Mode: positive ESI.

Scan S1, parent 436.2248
minor (below 10%) at m/z 105.0326 [C7H5O+],119.0536,129.1371,146.0342 [C7H4N3O+],146.1575,147.0725,148.0461,208.9422,210.0502 [C8H8N3O4+],218.1170 [C13H16NO2+],221.1007,250.9426,269.2305,274.1882,277.1693 [C19H21N2+ loss of C6H9NO4],367.1779.
moderate (10-30%) at m/z 203.1174 [C12H15N2O+],275.1751 [C16H23N2O2+ loss of C9H7NO2],293.2092.
major (above 30% of base peak) at m/z 147.0434 [C9H7O2+],204.1007 [C12H14NO2+],292.1992.
Assignment: The ion is C25H30N3O4+. (p = 0.96). Retention 2.8 min.

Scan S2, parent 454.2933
minor (below 10%) at m/z 216.0660,282.2781 [C18H36NO+ loss of C3H9O6P],315.2801,437.2826.
moderate (10-30%) at m/z 314.2776,393.2403 [C19H38O6P+ loss of C2H7NO],436.2832 [C21H43NO6P+ loss of H2O].
major (above 30% of base peak) at m/z 313.2728 [C19H37O3+ loss of C2H8NO4P],454.2929 [C21H45NO7P+ precursor].
Assignment: [M+H]+ of LPE 16:0, C21H44NO7P (rule-based lipid annotation). Retention 6.0 min.

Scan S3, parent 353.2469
minor (below 10%) at m/z 169.1005 [C13H13+ loss of C11H20O2],241.1606 [C17H21O+ loss of C7H12O].
moderate (10-30%) at m/z 143.0824,145.1019 [C11H13+],157.1013 [C12H13+ loss of C12H20O2],170.1088,171.1185,184.1191,185.1316 [C14H17+ loss of C10H16O2],227.1433 [C16H19O+ loss of C8H14O],243.1368 [C16H19O2+ loss of C8H14],253.1562,254.1656,285.1865 [C19H25O2+ loss of C5H8],311.1982 [C21H27O2+ loss of C3H6],317.2267 [C24H29+ loss of 2 H2O],335.2416,336.2419.
major (above 30% of base peak) at m/z 245.1527 [C16H21O2+ loss of C8H12],271.1674 [C18H23O2+ loss of C6H10],297.1852 [C20H25O2+ loss of C4H8],353.2468 [C24H33O2+ precursor].
Assignment: The ion is C24H33O2+. May be an in-source fragment. (p = 1.00). Retention 4.2 min.

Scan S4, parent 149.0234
minor (below 10%) at m/z 106.0332.
moderate (10-30%) at m/z 86.0576,95.0522,140.9475.
major (above 30% of base peak) at m/z 105.0325 [C7H5O+ loss of CO2],149.0225 [C8H5O3+ precursor].
Assignment: The ion is C8H5O3+. (p = 0.91). Retention 6.1 min.

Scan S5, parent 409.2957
minor (below 10%) at m/z 95.0840,157.0991,173.1339 [C13H17+],219.1335.
moderate (10-30%) at m/z 101.0629,133.1027,139.0983,143.0837,147.1148,154.9431,159.1175 [C12H15+],189.1625 [C14H21+],236.9439,255.2074,285.9638,325.2378 [C19H33O4+ loss of C5H8O],338.8326,356.2262,356.2742,384.0438.
major (above 30% of base peak) at m/z 355.2635 [C24H35O2+ loss of 3 H2O],373.2766 [C24H37O3+ loss of 2 H2O].
Assignment: The ion is C24H41O5+. (p = 0.99). Retention 4.4 min.

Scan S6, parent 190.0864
minor (below 10%) at m/z 121.9642,129.9839,130.9003,132.0261,141.0885,143.9997,144.0803 [C10H10N+ loss of CH2O2],148.0845,167.0665,168.9424,173.0213,176.0532.
moderate (10-30%) at m/z 131.0701,172.0746 [C11H10NO+ loss of H2O].
major (above 30% of base peak) at m/z 130.0647 [C9H8N+ loss of C2H4O2],190.0863 [C11H12NO2+ precursor].
Assignment: C11H12NO2+; most likely C11H11NO2 as [M+H]+. No structure assigned. (p = 0.94). Retention 3.3 min.
Ranked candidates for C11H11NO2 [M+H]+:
- Indole-3-propionic acid, O=C(O)CCc1c[nH]c2ccccc12 0.23
- other 0.77

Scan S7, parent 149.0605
minor (below 10%) at m/z 96.0156,105.0739,112.0762,117.0173,126.0846,130.0913,131.0161,132.0009,136.1060,146.0225.
moderate (10-30%) at m/z 105.0346 [C7H5O+ loss of C2H4O].
major (above 30% of base peak) at m/z 149.0590 [C9H9O2+ precursor].
Assignment: C9H9O2+; most likely C9H8O2 as [M+H]+. No structure assigned. (p = 0.96). Retention 4.3 min.
Ranked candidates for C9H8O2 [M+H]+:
- Cinnamic acid, O=C(O)C=Cc1ccccc1 0.48
- Vinyl benzoate, C=COC(=O)c1ccccc1 0.11
- other 0.41

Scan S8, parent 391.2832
minor (below 10%) at m/z 107.0855 [C8H11+],119.0850 [C9H11+],133.1034,135.1208,145.1001,147.1171 [C11H15+],159.1159 [C12H15+],161.1315 [C12H17+],185.1307,193.1211 [C12H17O2+ loss of C12H22O2],199.1472 [C15H19+ loss of C9H20O4],207.1384,247.1652,255.2097,261.1861 [C17H25O2+ loss of C7H14O2],355.2082,374.2746,391.2805 [C24H39O4+ precursor].
moderate (10-30%) at m/z 213.1632 [C16H21+ loss of C8H18O4],356.2652,373.2756 [C24H37O3+ loss of H2O].
major (above 30% of base peak) at m/z 355.2628 [C24H35O2+ loss of 2 H2O].
Assignment: The ion is C24H39O4+. (p = 1.00). Retention 4.5 min.

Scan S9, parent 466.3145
minor (below 10%) at m/z 156.0665,208.0622,223.1536 [C10H23O5+],227.1382,227.1759,265.0302,320.2543,466.3148 [C26H44NO6+ precursor].
moderate (10-30%) at m/z 157.0998,159.1169 [C12H15+],173.1289,175.1487 [C13H19+],201.1665,319.2339,339.2681,413.2836,431.2934,448.3069 [C26H42NO5+ loss of H2O],464.2799.
major (above 30% of base peak) at m/z 337.2501 [C24H33O+ loss of C2H11NO5],412.2869 [C26H38NO3+ loss of 3 H2O],430.2965 [C26H40NO4+ loss of 2 H2O].
Assignment: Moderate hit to glycocholic acid, CC(CCC(=O)NCC(=O)O)C1CCC2C3C(O)CC4CC(O)CCC4(C)C3CC(O)C12C; C26H43NO6 as [M+H]+. The formula is firmer than the structure. Retention 4.2 min.

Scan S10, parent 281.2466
moderate (10-30%) at m/z 98.1044,109.0677,111.1156,119.0795,121.1015 [C9H13+ loss of C9H20O2],125.1284,136.9316,137.1331 [C10H17+ loss of C8H16O2],147.1173 [C11H15+ loss of C7H18O2],149.1330 [C11H17+ loss of C7H16O2],163.1491 [C12H19+ loss of C6H14O2],165.1253,167.1443 [C11H19O+ loss of C7H14O],169.1237 [C10H17O2+ loss of C8H16],189.1641,221.2295.
major (above 30% of base peak) at m/z 83.0873,97.1013 [C7H13+ loss of C11H20O2],105.0695 [C8H9+ loss of C10H24O2],161.1316,245.2249 [C18H29+ loss of 2 H2O],263.2391 [C18H31O+ loss of H2O].
Assignment: The ion is C18H33O2+. (p = 1.00). Retention 5.9 min.

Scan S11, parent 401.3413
minor (below 10%) at m/z 119.0864 [C9H11+],127.1119 [C8H15O+],135.1167,147.1164 [C11H15+],148.1211,159.1206,161.1318 [C12H17+],203.1800 [C15H23+ loss of C12H22O2],217.1996,219.1633,241.1905,243.2072,285.2600 [C21H33+ loss of C6H12O2],363.1741,366.3300,399.0893,399.3123.
moderate (10-30%) at m/z 215.1797 [C16H23+ loss of C11H22O2],365.3174,384.3349,401.3407 [C27H45O2+ precursor].
major (above 30% of base peak) at m/z 383.3316 [C27H43O+ loss of H2O].
Assignment: C27H45O2+; most likely C27H44O2 as [M+H]+. No structure assigned. (p = 0.90). Retention 5.3 min.
Ranked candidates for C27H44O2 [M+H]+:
- alfacalcidol, C=C1C(=CC=C2CCCC3(C)C2CCC3C(C)CCCC(C)C)CC(O)CC1O 0.35
- cholesta-5,7-dien-3beta,25-diol, CC(CCCC(C)(C)O)C1CCC2C3=CC=C4CC(O)CCC4(C)C3CCC21C 0.10
- CC(CO)CCCC(C)C1CCC2C3=CCC4CC(=O)CCC4(C)C3CCC21C 0.07
- 25-epoxycholesterol, CC(CCC1OC1(C)C)C1CCC2C3CC=C4CC(O)CCC4(C)C3CCC12C 0.06
- 3beta-hydroxy-5-cholesten-26-al, CC(C=O)CCCC(C)C1CCC2C3CC=C4CC(O)CCC4(C)C3CCC12C 0.05
- other 0.37

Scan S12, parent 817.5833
minor (below 10%) at m/z 245.1527 [C16H21O2+],337.2549,357.2700,391.2849 [C24H39O4+],799.5717 [C48H79O9+ loss of H2O],800.5762.
moderate (10-30%) at m/z 356.2655,374.2765,817.5844 [C48H81O10+ precursor].
major (above 30% of base peak) at m/z 355.2632 [C24H35O2+],373.2727 [C24H37O3+].
Assignment: The ion is C48H81O10+. Likely class: Steroids and steroid derivatives. (p = 1.00). Retention 4.5 min.
Ranked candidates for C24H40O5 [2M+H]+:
- cholic acid, CC(CCC(=O)O)C1CCC2C3C(O)CC4CC(O)CCC4(C)C3CC(O)C12C 0.30
- other 0.70

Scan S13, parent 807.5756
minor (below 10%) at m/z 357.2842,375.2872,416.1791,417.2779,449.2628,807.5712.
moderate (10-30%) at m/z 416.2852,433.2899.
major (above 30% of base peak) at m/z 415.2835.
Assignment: The ion is C48H80NaO8+. (p = 0.97). Retention 5.2 min.

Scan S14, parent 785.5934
minor (below 10%) at m/z 149.1305,161.1319,359.2834,376.2919,785.5933 [C48H81O8+ precursor].
moderate (10-30%) at m/z 358.2815,375.2893 [C24H39O3+].
major (above 30% of base peak) at m/z 357.2788 [C24H37O2+].
Assignment: The ion is C48H81O8+. Likely class: Steroids and steroid derivatives. (p = 1.00). Retention 5.2 min.

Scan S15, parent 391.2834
minor (below 10%) at m/z 211.1478 [C16H19+ loss of C8H20O4],255.1750,276.1320,339.2836.
moderate (10-30%) at m/z 133.1010 [C10H13+],145.1018 [C11H13+],147.1150,175.1509,199.1483 [C15H19+ loss of C9H20O4],200.1511,239.1838,241.1538,278.1801,319.2513,330.0040,389.2444,391.2858 [C24H39O4+ precursor].
major (above 30% of base peak) at m/z 337.2542 [C24H33O+ loss of 3 H2O],355.2618 [C24H35O2+ loss of 2 H2O],356.2696,373.2732 [C24H37O3+ loss of H2O],374.2766.
Assignment: The ion is C24H39O4+. Likely class: Steroids and steroid derivatives. (p = 1.00). Retention 4.9 min.

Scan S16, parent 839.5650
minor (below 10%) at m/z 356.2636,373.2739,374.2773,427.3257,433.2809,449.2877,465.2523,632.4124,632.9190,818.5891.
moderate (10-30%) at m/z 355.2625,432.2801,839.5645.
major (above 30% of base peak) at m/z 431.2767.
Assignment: The ion is C48H80NaO10+. (p = 1.00). Retention 4.5 min.

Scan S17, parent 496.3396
minor (below 10%) at m/z 86.0959 [C5H12N+],87.0468,101.0696,124.9981,140.0705 [C7H10NO2+],180.1879,182.8193,185.0703,205.0805,237.1266,297.1260,297.8852,342.9061,342.9330,353.2986,382.1628,436.1916,454.7964,466.9971,493.2368.
major (above 30% of base peak) at m/z 184.0719 [C5H15NO4P+],496.3424 [C24H51NO7P+ precursor].
Assignment: Level 3: LPC 16:0 | C24H50NO7P | [M+H]+. Retention 5.9 min.

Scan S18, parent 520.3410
minor (below 10%) at m/z 86.0959 [C5H12N+],104.1068 [C5H14NO+],125.0014,149.0538,166.9584,185.0739,275.0260,291.1313,306.8429,337.1020,358.1140,434.0766,436.0987,437.2238,459.7653,471.0562,481.2348,488.0707,493.4908,502.3326 [C26H49NO6P+ loss of H2O].
major (above 30% of base peak) at m/z 184.0745,520.3414 [C26H51NO7P+ precursor].
Assignment: lysophosphatidylcholine; LPC 18:2; C26H50NO7P; [M+H]+. Retention 5.8 min.

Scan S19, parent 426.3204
minor (below 10%) at m/z 145.1003 [C11H13+],159.1154,171.1173 [C13H15+],199.1508,213.1661,221.1554,227.1825,245.1555,261.1861,337.2535 [C24H33O+ loss of H11NO4],374.2837,391.2821 [C24H39O4+ loss of H2O + NH3],411.2191,426.3187 [C24H44NO5+ precursor].
moderate (10-30%) at m/z 356.2665.
major (above 30% of base peak) at m/z 355.2633 [C24H35O2+ loss of H9NO3],373.2727 [C24H37O3+ loss of 2 H2O + NH3].
Assignment: Level 3: C24H40O5 | [M+NH4]+ | cholic acid or isomer | CC(CCC(=O)O)C1CCC2C3C(O)CC4CC(O)CCC4(C)C3CC(O)C12C. Retention 4.5 min.

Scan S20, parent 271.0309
minor (below 10%) at m/z 157.0133.
moderate (10-30%) at m/z 92.0489 [C6H6N+ (*c1ccc(N)cc1)],108.0442 [C6H6NO+ loss of C3H5N3OS2].
major (above 30% of base peak) at m/z 156.0108 [C6H6NO2S+ (*S(=O)(=O)c1ccc(N)cc1)],271.0311 [C9H11N4O2S2+ precursor].
Assignment: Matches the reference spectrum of sulfamethizole. Formula C9H10N4O2S2, ion [M+H]+, structure Cc1nnc(NS(=O)(=O)c2ccc(N)cc2)s1. Retention 2.2 min.

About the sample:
Species: Homo sapiens
MS platform: impact
Preparation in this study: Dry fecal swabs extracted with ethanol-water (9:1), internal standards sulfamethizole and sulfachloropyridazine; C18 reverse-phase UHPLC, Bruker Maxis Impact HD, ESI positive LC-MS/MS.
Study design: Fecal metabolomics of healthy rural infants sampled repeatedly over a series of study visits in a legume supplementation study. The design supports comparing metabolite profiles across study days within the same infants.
Sample metadata: clinical group: healthy; material: feces; method: C18 reverse phase, ESI positive, Maxis Impact HD; extract: ethanol-water (9:1); time: day 0
Title: Malawi Legume Study
Tags: Stool, metabolomics
